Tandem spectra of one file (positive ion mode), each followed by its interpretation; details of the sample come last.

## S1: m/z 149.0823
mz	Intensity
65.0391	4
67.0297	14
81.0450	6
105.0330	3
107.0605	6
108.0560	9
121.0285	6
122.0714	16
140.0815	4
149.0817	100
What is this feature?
Fragments: 122.0714 C6H8N3+, 108.0560 C5H6N3+, 107.0605 C6H7N2+, 67.0297 C3H3N2+. Composition C7H9N4+; not identified further. Elutes at 9.5 min.

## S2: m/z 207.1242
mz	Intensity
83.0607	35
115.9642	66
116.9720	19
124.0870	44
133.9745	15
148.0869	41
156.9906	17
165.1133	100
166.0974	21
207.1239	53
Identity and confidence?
Assigned ions: 165.1133 C8H13N4+, 124.0870 C6H10N3+. Composition C10H15N4O+; not identified further. Elutes at 9.4 min.

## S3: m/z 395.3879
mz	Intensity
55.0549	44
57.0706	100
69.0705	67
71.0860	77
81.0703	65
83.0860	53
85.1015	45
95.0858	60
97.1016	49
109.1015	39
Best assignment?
Fragment formulas: 71.0860 C5H11+, 69.0705 C5H9+, 57.0706 C4H9+. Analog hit: FA 22:1 | [M+H]+ | delta +56.0626 | +C4H8. Formula C26H50O2, [M+H]+. Suggests C4H8 more (longer chain). Elutes at 9.5 min.

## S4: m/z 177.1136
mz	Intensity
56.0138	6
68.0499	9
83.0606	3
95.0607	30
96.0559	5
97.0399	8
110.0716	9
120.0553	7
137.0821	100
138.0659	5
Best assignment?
Assigned ions: 137.0821 C6H9N4+, 110.0716 C5H8N3+, 95.0607 C5H7N2+. Composition C9H13N4+; not identified further. Elutes at 9.5 min.

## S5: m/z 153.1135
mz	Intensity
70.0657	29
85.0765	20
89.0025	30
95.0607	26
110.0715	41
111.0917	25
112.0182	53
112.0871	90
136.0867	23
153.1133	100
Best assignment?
Composition C7H13N4+; not identified further. Elutes at 9.5 min.

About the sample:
Mass spectrometer: Q Exactive Plus
Setting: city: Ladera Ranch
State: CA
Extract: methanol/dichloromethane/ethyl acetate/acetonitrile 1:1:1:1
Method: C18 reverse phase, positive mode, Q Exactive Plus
Material: backyard soil
Study: Universtiy of Oklahoma USA soils 2019
Repository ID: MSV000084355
